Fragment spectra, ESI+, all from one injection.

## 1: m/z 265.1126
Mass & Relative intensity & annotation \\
115.046 & 3 &  \\
116.054 & 3 & C5H10NS+ \\
122.072 & 46 & C6H8N3+ \\
123.080 & 34 & C6H9N3+• \\
179.065 & 3 & C9H11N2S+ \\
191.130 & 3 & C10H15N4+ \\
220.091 & 24 & C11H14N3S+ \\
221.094 & 2 &  \\
237.118 & 25 & C11H17N4S+ \\
265.112 & 100 & precursor \\
Call: Ion formula C12H17N4OS+; adduct and structure open. Estimated probability 0.93. Elutes at 6.8 min.

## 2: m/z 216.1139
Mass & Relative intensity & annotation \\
143.061 & 16 & C9H7N2+ \\
160.087 & 100 & C9H10N3+ \\
161.091 & 9 &  \\
198.103 & 24 & C12H12N3+ \\
216.114 & 73 & precursor \\
Call: Likely formula C12H13N3O ([M+H]+, ion C12H14N3O+). Likely class: Quinolines and derivatives. Estimated probability 1.00. Elutes at 7.1 min.
Chance of each structure for C12H13N3O [M+H]+: CCC(=O)NNc1ccc2ccccc2n1 (in silico): 0.19; not listed: 0.81

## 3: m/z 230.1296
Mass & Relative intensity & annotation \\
71.050 & 6 & C4H7O+ \\
133.050 & 6 &  \\
143.061 & 12 & C9H7N2+ \\
157.050 & 9 &  \\
160.088 & 100 & C9H10N3+ \\
161.091 & 9 &  \\
212.119 & 19 & C13H14N3+ \\
230.129 & 59 & precursor \\
Call: Likely formula C13H15N3O ([M+H]+, ion C13H16N3O+). Estimated probability 0.99. Elutes at 7.6 min.
Chance of each structure for C13H15N3O [M+H]+: CCCC(=O)NNc1ccc2ccccc2n1 (in silico): 0.09; CC(C)C(=O)NNc1ccc2ccccc2n1 (in silico): 0.04; not listed: 0.87

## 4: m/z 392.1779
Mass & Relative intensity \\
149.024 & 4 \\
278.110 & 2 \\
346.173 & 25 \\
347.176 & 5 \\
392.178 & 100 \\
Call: No confident match or formula. Elutes at 8.2 min.

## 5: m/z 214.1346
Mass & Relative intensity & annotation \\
139.003 & 13 &  \\
144.069 & 58 & C9H8N2+• \\
145.077 & 97 & C9H9N2+ \\
146.080 & 10 &  \\
157.014 & 5 &  \\
197.108 & 17 & C13H13N2+ \\
214.135 & 100 & precursor \\
Call: Likely formula C13H15N3 ([M+H]+, ion C13H16N3+). Estimated probability 0.99. Elutes at 8.6 min.

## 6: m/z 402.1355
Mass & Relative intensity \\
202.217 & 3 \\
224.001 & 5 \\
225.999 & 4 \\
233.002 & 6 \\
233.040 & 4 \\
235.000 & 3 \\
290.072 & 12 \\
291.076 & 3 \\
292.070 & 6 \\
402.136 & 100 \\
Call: No confident match or formula. Elutes at 9.2 min.

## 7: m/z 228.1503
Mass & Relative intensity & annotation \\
84.082 & 5 & C5H10N+ \\
144.069 & 47 & C9H8N2+• \\
145.077 & 67 & C9H9N2+ \\
146.080 & 6 &  \\
211.124 & 6 & C14H15N2+ \\
228.150 & 100 & precursor \\
Call: Likely formula C14H17N3 ([M+H]+, ion C14H18N3+). Likely class: Quinolines and derivatives. Estimated probability 0.99. Elutes at 9.4 min.

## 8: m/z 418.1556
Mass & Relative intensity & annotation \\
272.119 & 8 &  \\
287.130 & 10 &  \\
288.134 & 4 &  \\
400.145 & 100 & C17H16F2N9O+ \\
401.149 & 26 &  \\
416.188 & 25 &  \\
Call: Formula only (level 4): C17H17F2N9O2, [M+H]+. Elutes at 9.8 min.

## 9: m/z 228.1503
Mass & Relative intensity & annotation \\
64.978 & 3 &  \\
84.082 & 6 & C5H10N+ \\
119.050 & 6 &  \\
144.069 & 46 & C9H8N2+• \\
145.077 & 54 & C9H9N2+ \\
146.080 & 6 &  \\
211.124 & 3 & C14H15N2+ \\
228.150 & 100 & precursor \\
Call: Likely formula C14H17N3 ([M+H]+, ion C14H18N3+). Likely class: Quinolines and derivatives. Estimated probability 0.98. Elutes at 9.9 min.

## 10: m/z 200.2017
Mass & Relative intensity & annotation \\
71.050 & 1 & C4H7O+ \\
74.097 & 1 & C4H12N+ \\
88.077 & 2 & C4H10NO+ \\
130.160 & 12 & C8H20N+ \\
131.163 & 1 &  \\
142.160 & 14 & C9H20N+ \\
144.139 & 6 & C8H18NO+ \\
182.191 & 1 & C12H24N+ \\
184.207 & 2 &  \\
200.202 & 100 & precursor \\
Call: Likely formula C12H25NO ([M+H]+, ion C12H26NO+). Estimated probability 0.98. Elutes at 10.3 min.
Chance of each structure for C12H25NO [M+H]+: N,N-dibutylbutanamide, CCCCN(CCCC)C(=O)CCC: 0.17; 4-(dibutylamino)butanal, CCCCN(CCCC)CCCC=O: 0.07; not listed: 0.76

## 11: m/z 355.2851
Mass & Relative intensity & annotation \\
57.071 & 76 & C4H9+ \\
69.071 & 78 & C5H9+ \\
71.050 & 38 & C4H7O+ \\
81.071 & 85 & C6H9+ \\
83.087 & 100 & C6H11+ \\
95.086 & 94 & C7H11+ \\
97.102 & 88 & C7H13+ \\
109.102 & 79 & C8H13+ \\
111.118 & 40 & C8H15+ \\
121.065 & 41 & C8H9O+ \\
Call: Ion formula C21H39O4+; adduct and structure open. Estimated probability 1.00. Elutes at 11.1 min.

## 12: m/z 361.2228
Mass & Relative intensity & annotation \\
129.019 & 100 &  \\
130.022 & 4 &  \\
139.003 & 5 &  \\
157.014 & 10 & C6H5O5+ \\
185.082 & 36 & C9H13O4+ \\
Call: Neutral formula C18H32O7 ([M+H]+); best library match Tributyl citrate, SMILES CCCCOC(=O)CC(O)(CC(=O)OCCCC)C(=O)OCCCC. Elutes at 11.2 min.

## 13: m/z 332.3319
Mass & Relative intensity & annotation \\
58.066 & 9 & C3H8N+ \\
91.055 & 32 & C7H7+ \\
92.059 & 3 &  \\
240.269 & 25 & C16H34N+ \\
241.273 & 4 &  \\
332.332 & 100 & precursor \\
Call: [M]+ of C23H42N: Benzyl-dimethyl-tetradecylammonium, CCCCCCCCCCCCCC[N+](C)(C)Cc1ccccc1, or an isomer much like it. Likely class: Benzene and substituted derivatives. Estimated probability 0.97. Elutes at 11.7 min.
Chance of each structure for C23H42N [M]+: Benzyl-dimethyl-tetradecylammonium, CCCCCCCCCCCCCC[N+](C)(C)Cc1ccccc1: 0.97; not listed: 0.03

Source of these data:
Organism or sample type: Homo sapiens
MS platform: Q Exactive
This injection: material: cultured cells
Data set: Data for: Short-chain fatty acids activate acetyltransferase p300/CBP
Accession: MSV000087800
